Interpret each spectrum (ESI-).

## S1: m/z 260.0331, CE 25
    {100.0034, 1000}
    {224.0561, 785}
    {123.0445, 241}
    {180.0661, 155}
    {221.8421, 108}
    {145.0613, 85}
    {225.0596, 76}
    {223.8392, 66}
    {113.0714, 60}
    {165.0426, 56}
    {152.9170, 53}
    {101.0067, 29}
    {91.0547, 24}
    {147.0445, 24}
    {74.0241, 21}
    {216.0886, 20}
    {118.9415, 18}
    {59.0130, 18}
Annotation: C10H11ClNO5-; most likely C10H11NO5 as [M+Cl]-. No structure assigned. Class: Carboxylic acids and derivatives. Confidence 0.90.
Fragment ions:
  m/z 224.0561 C10H10NO5- (loss of HCl)
  m/z 180.0661 C9H10NO3- (loss of CHClO2)
  m/z 123.0445 C7H7O2-
  m/z 100.0034 C3H2NO3-
Possible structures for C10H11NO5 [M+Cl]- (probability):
  3-Methoxy-4-hydroxyhippuric acid, COc1cc(C(=O)NCC(=O)O)ccc1O 0.17
  none of these 0.83

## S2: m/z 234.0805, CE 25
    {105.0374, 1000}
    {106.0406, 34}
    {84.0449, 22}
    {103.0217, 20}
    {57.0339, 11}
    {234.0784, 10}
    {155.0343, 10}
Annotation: C9H16NO4S-; most likely C9H17NO4S as [M-H]-. No structure assigned. Class: Carboxylic acids and derivatives. Confidence 0.99.
Fragment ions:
  m/z 234.0784 precursor
  m/z 105.0374 C4H9OS-
Possible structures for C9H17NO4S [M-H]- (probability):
  2-acetamido-3-(4-hydroxybutan-2-ylsulfanyl)propanoic acid, CC(=O)NC(CSC(C)CCO)C(=O)O 0.15
  2-acetamido-3-(3-hydroxybutylsulfanyl)propanoic acid, CC(=O)NC(CSCCC(C)O)C(=O)O 0.08
  none of these 0.77

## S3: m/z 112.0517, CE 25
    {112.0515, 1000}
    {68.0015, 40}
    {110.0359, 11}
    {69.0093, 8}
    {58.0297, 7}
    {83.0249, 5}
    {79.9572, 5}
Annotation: C4H6N3O-; most likely C4H7N3O as [M-H]-. No structure assigned. Confidence 0.98.
Fragment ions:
  m/z 112.0515 precursor
  m/z 83.0249 C3H3N2O- (loss of CH3N)
  m/z 69.0093 C2HN2O- (loss of C2H5N)
  m/z 68.0015 C2N2O-•
  m/z 58.0297 C2H4NO- (loss of C2H2N2)
Possible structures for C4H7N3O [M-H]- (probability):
  Creatinine, CN1CC(=O)NC1=N 0.32
  3-cyano-1,1-dimethylurea, CN(C)C(=O)NC#N 0.20
  none of these 0.48

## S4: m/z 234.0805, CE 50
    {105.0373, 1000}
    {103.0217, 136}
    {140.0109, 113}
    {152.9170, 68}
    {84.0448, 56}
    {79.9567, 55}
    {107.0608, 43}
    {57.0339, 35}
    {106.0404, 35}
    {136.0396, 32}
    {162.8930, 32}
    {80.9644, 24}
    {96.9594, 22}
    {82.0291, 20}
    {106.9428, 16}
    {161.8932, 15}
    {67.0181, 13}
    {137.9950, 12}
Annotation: C9H16NO4S-; most likely C9H17NO4S as [M-H]-. No structure assigned. Class: Carboxylic acids and derivatives. Confidence 0.96.
Fragment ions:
  m/z 105.0373 C4H9OS-
  m/z 103.0217 C4H7OS-
  m/z 84.0448 C4H6NO-
Possible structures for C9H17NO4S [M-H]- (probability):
  2-acetamido-3-(4-hydroxybutan-2-ylsulfanyl)propanoic acid, CC(=O)NC(CSC(C)CCO)C(=O)O 0.14
  2-acetamido-3-(3-hydroxybutylsulfanyl)propanoic acid, CC(=O)NC(CSCCC(C)O)C(=O)O 0.08
  none of these 0.78

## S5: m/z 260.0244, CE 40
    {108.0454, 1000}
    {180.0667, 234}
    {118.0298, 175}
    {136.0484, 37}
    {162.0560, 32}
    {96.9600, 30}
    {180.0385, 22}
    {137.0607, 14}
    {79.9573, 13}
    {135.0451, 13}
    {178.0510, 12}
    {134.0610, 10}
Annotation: Best ion formula, uncertain: C9H10NO6S-. Confidence 0.68.
Fragment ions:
  m/z 180.0667 C9H10NO3- (loss of SO3)
  m/z 118.0298 C7H4NO-
  m/z 108.0454 C6H6NO-
Possible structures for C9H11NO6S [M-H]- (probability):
  4-(3-amino-3-oxopropyl)-2,5-dihydroxybenzenesulfonic acid, NC(=O)CCc1cc(O)c(S(=O)(=O)O)cc1O 0.17
  tyrosine O-sulfate, NC(Cc1ccc(OS(=O)(=O)O)cc1)C(=O)O 0.07
  CCOC(=O)c1ccc(N)c(OS(=O)(=O)O)c1 (in silico) 0.03
  none of these 0.73

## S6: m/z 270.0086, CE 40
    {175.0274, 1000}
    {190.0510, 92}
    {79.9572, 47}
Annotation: C10H8NO6S-; most likely C10H9NO6S as [M-H]-. No structure assigned. Confidence 0.90.
Fragment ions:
  m/z 190.0510 C10H8NO3- (loss of SO3)
  m/z 175.0274 C9H5NO3-•

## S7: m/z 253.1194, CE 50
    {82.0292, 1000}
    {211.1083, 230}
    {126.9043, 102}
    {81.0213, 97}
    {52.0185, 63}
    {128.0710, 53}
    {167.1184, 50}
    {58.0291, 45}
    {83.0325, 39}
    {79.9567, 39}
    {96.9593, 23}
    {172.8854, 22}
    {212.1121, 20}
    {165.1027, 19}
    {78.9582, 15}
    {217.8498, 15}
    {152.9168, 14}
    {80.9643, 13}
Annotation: C12H17N2O4-; most likely C12H18N2O4 as [M-H]-. No structure assigned. Confidence 0.84.
Fragment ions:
  m/z 211.1083 C10H15N2O3- (loss of C2H2O)
  m/z 167.1184 C9H15N2O- (loss of C3H2O3)
  m/z 128.0710 C6H10NO2-
  m/z 82.0292 C4H4NO-
  m/z 58.0291 C2H4NO-
  m/z 52.0185 C3H2N-

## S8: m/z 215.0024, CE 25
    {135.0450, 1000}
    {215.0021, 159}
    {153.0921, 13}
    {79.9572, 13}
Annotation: C8H7O5S-; most likely C8H8O5S as [M-H]-. No structure assigned. Confidence 0.91.
Fragment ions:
  m/z 215.0021 precursor
  m/z 135.0450 C8H7O2- (loss of SO3)
Possible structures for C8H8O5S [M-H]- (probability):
  4-acetylphenyl hydrogen sulfate, CC(=O)c1ccc(OS(=O)(=O)O)cc1 0.07
  4-ethenyl-2,3-dihydroxybenzenesulfonic acid, C=Cc1ccc(S(=O)(=O)O)c(O)c1O 0.04
  3-acetylphenol sulfate, CC(=O)c1cccc(OS(=O)(=O)O)c1 0.04
  (3-formyl-4-methylphenyl) hydrogen sulfate, Cc1ccc(OS(=O)(=O)O)cc1C=O 0.03
  none of these 0.82

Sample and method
Species named by the depositors: Homo sapiens
Data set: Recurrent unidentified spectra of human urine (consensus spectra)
